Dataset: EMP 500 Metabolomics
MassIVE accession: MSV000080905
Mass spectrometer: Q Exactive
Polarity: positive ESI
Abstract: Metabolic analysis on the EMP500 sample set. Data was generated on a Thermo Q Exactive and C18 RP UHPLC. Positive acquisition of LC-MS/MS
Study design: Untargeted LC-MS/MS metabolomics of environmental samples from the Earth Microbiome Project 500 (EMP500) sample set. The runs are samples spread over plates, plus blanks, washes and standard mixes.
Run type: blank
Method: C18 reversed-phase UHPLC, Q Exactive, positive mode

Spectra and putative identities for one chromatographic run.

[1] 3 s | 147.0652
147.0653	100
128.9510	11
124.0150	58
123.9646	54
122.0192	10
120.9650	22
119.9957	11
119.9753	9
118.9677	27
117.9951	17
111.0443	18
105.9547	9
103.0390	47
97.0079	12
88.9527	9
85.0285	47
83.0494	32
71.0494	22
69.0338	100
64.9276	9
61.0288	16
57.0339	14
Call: Ion formula C6H11O4+; adduct and structure open. Confidence 1.00.
Peak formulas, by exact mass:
57.0339 = C3H5O+ (loss of C3H6O3)
61.0288 = C2H5O2+ (loss of C4H6O2)
69.0338 = C4H5O+ (loss of C2H6O3)
71.0494 = C4H7O+ (loss of C2H4O3)
83.0494 = C5H7O+ (loss of CH2O2 + H2O)
85.0285 = C4H5O2+ (loss of C2H6O2)
103.0390 = C4H7O3+ (loss of C2H4O)
111.0443 = C6H7O2+ (loss of 2 H2O)
147.0653 = C6H11O4+ (precursor)
Possible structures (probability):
Isosorbide, OC1COC2C(O)COC12 as [M+H]+ 0.21
1,5-anhydro-glucitol, OCC1OCC(O)C(O)C1O as [M+H-H2O]+ 0.08
Arabino-2-deoxyhexose, OCC1OC(O)CC(O)C1O as [M+H-H2O]+ 0.07
2-[(1R)-1,2-dihydroxyethyl]oxolane-3,4-diol, OCC(O)C1OCC(O)C1O as [M+H-H2O]+ 0.05
5-[(1R)-1,2-dihydroxyethyl]oxolane-2,4-diol, OCC(O)C1OC(O)CC1O as [M+H-H2O]+ 0.03
not listed 0.56

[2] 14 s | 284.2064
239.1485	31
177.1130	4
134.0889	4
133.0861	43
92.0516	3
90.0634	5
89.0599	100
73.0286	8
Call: Likely formula C12H26O6 ([M+NH4]+, ion C12H30NO6+). Confidence 0.92.
Peak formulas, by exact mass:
73.0286 = C3H5O2+
89.0599 = C4H9O2+
133.0861 = C6H13O3+
239.1485 = C10H23O6+ (loss of C2H7N)
Possible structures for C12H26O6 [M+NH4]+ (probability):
3,6,9,12,15-Pentaoxaheptadecan-1-ol, CCOCCOCCOCCOCCOCCO 0.54
not listed 0.46

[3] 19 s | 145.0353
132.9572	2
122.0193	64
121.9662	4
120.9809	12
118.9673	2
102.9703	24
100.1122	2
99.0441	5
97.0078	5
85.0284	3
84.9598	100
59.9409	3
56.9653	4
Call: No confident match or formula.

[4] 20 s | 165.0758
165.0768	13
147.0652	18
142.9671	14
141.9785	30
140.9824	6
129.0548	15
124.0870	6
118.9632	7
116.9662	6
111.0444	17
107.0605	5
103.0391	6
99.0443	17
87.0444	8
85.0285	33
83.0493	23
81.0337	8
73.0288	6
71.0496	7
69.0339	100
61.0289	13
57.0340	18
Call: Ion formula C6H13O5+; adduct and structure open. Class: Organooxygen compounds. Confidence 1.00.
Peak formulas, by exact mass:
57.0340 = C3H5O+
61.0289 = C2H5O2+
69.0339 = C4H5O+ (loss of C2H8O4)
71.0496 = C4H7O+ (loss of C2H6O4)
73.0288 = C3H5O2+ (loss of C3H8O3)
81.0337 = C5H5O+ (loss of CH8O4)
83.0493 = C5H7O+ (loss of CH6O4)
85.0285 = C4H5O2+ (loss of C2H8O3)
87.0444 = C4H7O2+ (loss of C2H6O3)
99.0443 = C5H7O2+ (loss of CH6O3)
103.0391 = C4H7O3+ (loss of C2H6O2)
111.0444 = C6H7O2+ (loss of 3 H2O)
129.0548 = C6H9O3+ (loss of 2 H2O)
147.0652 = C6H11O4+ (loss of H2O)
165.0768 = C6H13O5+ (precursor)

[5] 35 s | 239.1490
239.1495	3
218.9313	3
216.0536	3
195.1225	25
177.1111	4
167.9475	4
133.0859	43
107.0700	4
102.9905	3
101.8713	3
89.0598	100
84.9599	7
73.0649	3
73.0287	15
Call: Ion formula C10H23O6+; adduct and structure open. Possibly formed in the source. Confidence 1.00.
Peak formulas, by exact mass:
73.0287 = C3H5O2+
89.0598 = C4H9O2+
133.0859 = C6H13O3+
195.1225 = C8H19O5+ (loss of C2H4O)
239.1495 = C10H23O6+ (precursor)

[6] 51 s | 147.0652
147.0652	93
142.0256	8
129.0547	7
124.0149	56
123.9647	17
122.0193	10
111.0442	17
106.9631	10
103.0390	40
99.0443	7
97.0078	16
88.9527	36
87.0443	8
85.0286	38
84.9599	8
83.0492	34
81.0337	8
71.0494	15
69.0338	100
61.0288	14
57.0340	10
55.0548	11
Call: Ion formula C6H11O4+; adduct and structure open. Confidence 1.00.
Peak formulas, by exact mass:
55.0548 = C4H7+ (loss of C2H4O4)
57.0340 = C3H5O+ (loss of C3H6O3)
61.0288 = C2H5O2+ (loss of C4H6O2)
69.0338 = C4H5O+ (loss of C2H6O3)
71.0494 = C4H7O+ (loss of C2H4O3)
81.0337 = C5H5O+ (loss of CH6O3)
83.0492 = C5H7O+ (loss of CH2O2 + H2O)
85.0286 = C4H5O2+ (loss of C2H6O2)
87.0443 = C4H7O2+ (loss of C2H4O2)
99.0443 = C5H7O2+ (loss of CH4O2)
103.0390 = C4H7O3+ (loss of C2H4O)
111.0442 = C6H7O2+ (loss of 2 H2O)
129.0547 = C6H9O3+ (loss of H2O)
147.0652 = C6H11O4+ (precursor)
Possible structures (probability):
Isosorbide, OC1COC2C(O)COC12 as [M+H]+ 0.21
1,5-anhydro-glucitol, OCC1OCC(O)C(O)C1O as [M+H-H2O]+ 0.08
Arabino-2-deoxyhexose, OCC1OC(O)CC(O)C1O as [M+H-H2O]+ 0.07
2-[(1R)-1,2-dihydroxyethyl]oxolane-3,4-diol, OCC(O)C1OCC(O)C1O as [M+H-H2O]+ 0.05
5-[(1R)-1,2-dihydroxyethyl]oxolane-2,4-diol, OCC(O)C1OC(O)CC1O as [M+H-H2O]+ 0.03
not listed 0.56

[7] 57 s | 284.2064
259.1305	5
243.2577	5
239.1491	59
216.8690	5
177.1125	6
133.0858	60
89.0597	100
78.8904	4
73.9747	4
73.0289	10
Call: Likely formula C12H26O6 ([M+NH4]+, ion C12H30NO6+). Confidence 0.91.
Peak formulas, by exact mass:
73.0289 = C3H5O2+
89.0597 = C4H9O2+
133.0858 = C6H13O3+
239.1491 = C10H23O6+ (loss of C2H7N)
Possible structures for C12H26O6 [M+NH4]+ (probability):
3,6,9,12,15-Pentaoxaheptadecan-1-ol, CCOCCOCCOCCOCCOCCO 0.54
not listed 0.46

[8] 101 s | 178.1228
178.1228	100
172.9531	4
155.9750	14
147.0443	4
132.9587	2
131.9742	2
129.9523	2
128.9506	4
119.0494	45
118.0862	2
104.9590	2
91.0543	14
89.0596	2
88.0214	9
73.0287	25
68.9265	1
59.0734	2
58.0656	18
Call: Ion formula C11H16NO+; adduct and structure open. Confidence 1.00.
Peak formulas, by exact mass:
58.0656 = C3H8N+
91.0543 = C7H7+ (loss of C4H9NO)
119.0494 = C8H7O+ (loss of C3H9N)
178.1228 = C11H16NO+ (precursor)
Possible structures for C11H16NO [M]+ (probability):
trimethyl(phenacyl)azanium, C[N+](C)(C)CC(=O)c1ccccc1 0.40
(2-formylphenyl)methyl-trimethylazanium, C[N+](C)(C)Cc1ccccc1C=O 0.14
(3-formylphenyl)methyl-trimethylazanium, C[N+](C)(C)Cc1cccc(C=O)c1 0.10
(4-formylphenyl)methyl-trimethylazanium, C[N+](C)(C)Cc1ccc(C=O)cc1 0.03
not listed 0.33

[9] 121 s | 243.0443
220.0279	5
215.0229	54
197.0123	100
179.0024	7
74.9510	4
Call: Unknown.

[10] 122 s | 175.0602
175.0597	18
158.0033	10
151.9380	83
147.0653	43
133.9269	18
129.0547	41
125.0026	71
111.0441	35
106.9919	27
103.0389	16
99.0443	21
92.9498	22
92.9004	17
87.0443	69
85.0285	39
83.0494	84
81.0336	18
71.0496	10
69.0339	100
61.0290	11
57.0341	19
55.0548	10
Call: Ion formula C7H11O5+; adduct and structure open. Confidence 0.99.
Peak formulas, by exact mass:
55.0548 = C4H7+
57.0341 = C3H5O+
61.0290 = C2H5O2+
69.0339 = C4H5O+
71.0496 = C4H7O+
81.0336 = C5H5O+ (loss of C2H6O4)
83.0494 = C5H7O+ (loss of C2H4O4)
85.0285 = C4H5O2+ (loss of C3H6O3)
87.0443 = C4H7O2+ (loss of C3H4O3)
99.0443 = C5H7O2+ (loss of C2H4O3)
103.0389 = C4H7O3+ (loss of C3H4O2)
111.0441 = C6H7O2+ (loss of CH2O2 + H2O)
129.0547 = C6H9O3+ (loss of CH2O2)
147.0653 = C6H11O4+ (loss of CO)
175.0597 = C7H11O5+ (precursor)
Possible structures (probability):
O=COC1COC2C(O)COC12 as [M+H]+ 0.29
O=COC(CO)C1OCC(O)C1O as [M+H-H2O]+ 0.06
[2-(3,4-dihydroxyoxolan-2-yl)-2-hydroxyethyl] formate, O=COCC(O)C1OCC(O)C1O as [M+H-H2O]+ 0.03
not listed 0.62

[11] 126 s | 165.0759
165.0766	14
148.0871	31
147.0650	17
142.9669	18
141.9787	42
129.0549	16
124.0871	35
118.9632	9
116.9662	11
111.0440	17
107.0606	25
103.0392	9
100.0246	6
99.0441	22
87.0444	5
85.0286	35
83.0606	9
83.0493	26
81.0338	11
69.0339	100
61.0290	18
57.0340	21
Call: Ion formula C6H13O5+; adduct and structure open. Confidence 1.00.
Peak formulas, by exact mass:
57.0340 = C3H5O+
61.0290 = C2H5O2+
69.0339 = C4H5O+ (loss of C2H8O4)
81.0338 = C5H5O+ (loss of CH8O4)
83.0493 = C5H7O+ (loss of CH6O4)
85.0286 = C4H5O2+ (loss of C2H8O3)
87.0444 = C4H7O2+ (loss of C2H6O3)
99.0441 = C5H7O2+ (loss of CH6O3)
103.0392 = C4H7O3+ (loss of C2H6O2)
111.0440 = C6H7O2+ (loss of 3 H2O)
129.0549 = C6H9O3+ (loss of 2 H2O)
147.0650 = C6H11O4+ (loss of H2O)
165.0766 = C6H13O5+ (precursor)

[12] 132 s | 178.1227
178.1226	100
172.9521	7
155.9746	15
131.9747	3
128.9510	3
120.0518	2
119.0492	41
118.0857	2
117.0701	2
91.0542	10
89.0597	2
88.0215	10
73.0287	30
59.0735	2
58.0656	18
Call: Ion formula C11H16NO+; adduct and structure open. Confidence 1.00.
Peak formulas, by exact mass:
58.0656 = C3H8N+
91.0542 = C7H7+ (loss of C4H9NO)
117.0701 = C9H9+ (loss of C2H7NO)
119.0492 = C8H7O+ (loss of C3H9N)
178.1226 = C11H16NO+ (precursor)
Possible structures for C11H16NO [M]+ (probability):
trimethyl(phenacyl)azanium, C[N+](C)(C)CC(=O)c1ccccc1 0.40
(2-formylphenyl)methyl-trimethylazanium, C[N+](C)(C)Cc1ccccc1C=O 0.14
(3-formylphenyl)methyl-trimethylazanium, C[N+](C)(C)Cc1cccc(C=O)c1 0.10
(4-formylphenyl)methyl-trimethylazanium, C[N+](C)(C)Cc1ccc(C=O)cc1 0.03
not listed 0.33

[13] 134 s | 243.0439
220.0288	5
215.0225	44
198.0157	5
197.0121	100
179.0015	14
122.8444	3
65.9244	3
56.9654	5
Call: Not annotated.

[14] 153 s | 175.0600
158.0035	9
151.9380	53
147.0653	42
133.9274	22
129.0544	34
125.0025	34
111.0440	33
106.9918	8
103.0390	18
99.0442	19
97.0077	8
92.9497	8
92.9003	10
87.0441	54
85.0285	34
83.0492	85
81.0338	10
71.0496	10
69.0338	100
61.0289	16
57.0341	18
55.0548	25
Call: Ion formula C7H11O5+; adduct and structure open. Confidence 0.99.
Peak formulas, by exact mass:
55.0548 = C4H7+
57.0341 = C3H5O+
61.0289 = C2H5O2+
69.0338 = C4H5O+
71.0496 = C4H7O+
81.0338 = C5H5O+ (loss of C2H6O4)
83.0492 = C5H7O+ (loss of C2H4O4)
85.0285 = C4H5O2+ (loss of C3H6O3)
87.0441 = C4H7O2+ (loss of C3H4O3)
99.0442 = C5H7O2+ (loss of C2H4O3)
103.0390 = C4H7O3+ (loss of C3H4O2)
111.0440 = C6H7O2+ (loss of CH2O2 + H2O)
129.0544 = C6H9O3+ (loss of CH2O2)
147.0653 = C6H11O4+ (loss of CO)
Possible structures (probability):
O=COC1COC2C(O)COC12 as [M+H]+ 0.29
O=COC(CO)C1OCC(O)C1O as [M+H-H2O]+ 0.06
[2-(3,4-dihydroxyoxolan-2-yl)-2-hydroxyethyl] formate, O=COCC(O)C1OCC(O)C1O as [M+H-H2O]+ 0.03
not listed 0.62

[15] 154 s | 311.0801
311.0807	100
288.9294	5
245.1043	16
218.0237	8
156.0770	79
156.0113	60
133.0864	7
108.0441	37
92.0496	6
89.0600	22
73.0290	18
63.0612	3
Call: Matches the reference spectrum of Sulfadimethoxine. Formula C12H14N4O4S, ion [M+H]+, structure COc1cc(NS(=O)(=O)c2ccc(N)cc2)nc(OC)n1.
Peak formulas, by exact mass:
108.0441 = C6H6NO+
156.0113 = C6H6NO2S+
156.0770 = C6H10N3O2+
218.0237 = C6H8N3O4S+ (loss of C6H7N)
245.1043 = C12H13N4O2+ (loss of H2O2S)
311.0807 = C12H15N4O4S+ (precursor)

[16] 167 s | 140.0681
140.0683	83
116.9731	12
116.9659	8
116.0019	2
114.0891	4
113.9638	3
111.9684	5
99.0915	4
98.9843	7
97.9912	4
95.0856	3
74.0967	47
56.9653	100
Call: No annotation.

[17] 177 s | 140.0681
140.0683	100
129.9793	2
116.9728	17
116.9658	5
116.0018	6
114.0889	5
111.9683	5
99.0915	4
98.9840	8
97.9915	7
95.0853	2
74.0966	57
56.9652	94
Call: Unassigned.

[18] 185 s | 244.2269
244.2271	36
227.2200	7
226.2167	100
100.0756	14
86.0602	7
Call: Likely formula C14H29NO2 ([M+H]+, ion C14H30NO2+). Confidence 0.95.
Peak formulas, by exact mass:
86.0602 = C4H8NO+
100.0756 = C5H10NO+
226.2167 = C14H28NO+ (loss of H2O)
244.2271 = C14H30NO2+ (precursor)

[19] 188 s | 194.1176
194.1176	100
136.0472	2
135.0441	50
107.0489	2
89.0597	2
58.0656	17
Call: Likely formula C11H16NO2 ([M]+, ion C11H16NO2+). Confidence 0.88.
Peak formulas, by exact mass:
58.0656 = C3H8N+
107.0489 = C7H7O+ (loss of C4H9NO)
135.0441 = C8H7O2+ (loss of C3H9N)
194.1176 = C11H16NO2+ (precursor)
Possible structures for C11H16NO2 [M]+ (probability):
(4-carboxyphenyl)methyl-trimethylazanium, C[N+](C)(C)Cc1ccc(C(=O)O)cc1 0.57
(3-carboxyphenyl)methyl-trimethylazanium, C[N+](C)(C)Cc1cccc(C(=O)O)c1 0.06
not listed 0.37

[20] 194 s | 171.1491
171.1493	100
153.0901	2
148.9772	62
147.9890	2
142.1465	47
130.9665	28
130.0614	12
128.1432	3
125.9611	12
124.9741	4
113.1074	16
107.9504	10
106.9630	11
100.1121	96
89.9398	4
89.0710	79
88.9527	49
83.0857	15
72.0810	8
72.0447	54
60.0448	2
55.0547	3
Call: Likely formula C9H18N2O ([M+H]+, ion C9H19N2O+). Confidence 0.90.
Peak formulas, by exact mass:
72.0447 = C3H6NO+ (loss of C6H13N)
72.0810 = C4H10N+ (loss of C5H9NO)
83.0857 = C6H11+ (loss of C3H8N2O)
89.0710 = C3H9N2O+ (loss of C6H10)
100.1121 = C6H14N+ (loss of C3H5NO)
113.1074 = C6H13N2+ (loss of C3H6O)
171.1493 = C9H19N2O+ (precursor)
Possible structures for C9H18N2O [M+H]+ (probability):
3-Cyclohexyl-1,1-dimethylurea, CN(C)C(=O)NC1CCCCC1 0.33
1-Cyclohexyl-3-ethylurea, CCNC(=O)NC1CCCCC1 0.04
not listed 0.63

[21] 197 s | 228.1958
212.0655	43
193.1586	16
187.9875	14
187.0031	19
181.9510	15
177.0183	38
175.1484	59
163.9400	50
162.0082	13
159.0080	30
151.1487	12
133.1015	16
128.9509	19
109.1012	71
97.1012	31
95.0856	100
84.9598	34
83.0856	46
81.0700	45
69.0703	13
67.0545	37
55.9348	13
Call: Ion formula C13H26NO2+; adduct and structure open. Confidence 1.00.
Peak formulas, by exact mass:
67.0545 = C5H7+
69.0703 = C5H9+
81.0700 = C6H9+
83.0856 = C6H11+
95.0856 = C7H11+
97.1012 = C7H13+
109.1012 = C8H13+
133.1015 = C10H13+ (loss of C3H13NO2)
151.1487 = C11H19+ (loss of C2H7NO2)
175.1484 = C13H19+ (loss of 2 H2O + NH3)
193.1586 = C13H21O+ (loss of H2O + NH3)

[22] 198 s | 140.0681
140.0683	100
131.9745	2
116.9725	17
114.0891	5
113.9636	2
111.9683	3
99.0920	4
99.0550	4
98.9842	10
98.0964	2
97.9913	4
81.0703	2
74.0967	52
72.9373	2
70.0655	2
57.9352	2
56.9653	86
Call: Unassigned.

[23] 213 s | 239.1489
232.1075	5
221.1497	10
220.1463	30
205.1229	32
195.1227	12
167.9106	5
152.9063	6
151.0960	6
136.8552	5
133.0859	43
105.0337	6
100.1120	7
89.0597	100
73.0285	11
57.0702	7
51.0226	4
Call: Ion formula C10H23O6+; adduct and structure open. Class: Organooxygen compounds. Possibly formed in the source. Confidence 0.99.
Peak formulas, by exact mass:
51.0226 = C4H3+
57.0702 = C4H9+
73.0285 = C3H5O2+
89.0597 = C4H9O2+
105.0337 = C7H5O+
133.0859 = C6H13O3+
151.0960 = C6H15O4+ (loss of C4H8O2)
195.1227 = C8H19O5+ (loss of C2H4O)

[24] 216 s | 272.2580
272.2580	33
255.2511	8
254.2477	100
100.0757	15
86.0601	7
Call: Likely formula C16H33NO2 ([M+H]+, ion C16H34NO2+). Confidence 0.81.
Peak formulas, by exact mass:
86.0601 = C4H8NO+
100.0757 = C5H10NO+
254.2477 = C16H32NO+ (loss of H2O)
272.2580 = C16H34NO2+ (precursor)
Possible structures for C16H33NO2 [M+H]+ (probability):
CCCCCCCCCCCCN1CCOC(O)C1 (in silico) 0.11
not listed 0.89

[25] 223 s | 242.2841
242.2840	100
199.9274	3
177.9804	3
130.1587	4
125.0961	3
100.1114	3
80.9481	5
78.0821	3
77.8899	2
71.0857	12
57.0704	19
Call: Ion formula C16H36N+; adduct and structure open. Class: Organonitrogen compounds. Confidence 1.00.
Peak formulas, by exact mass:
57.0704 = C4H9+
71.0857 = C5H11+
100.1114 = C6H14N+
130.1587 = C8H20N+
242.2840 = C16H36N+ (precursor)
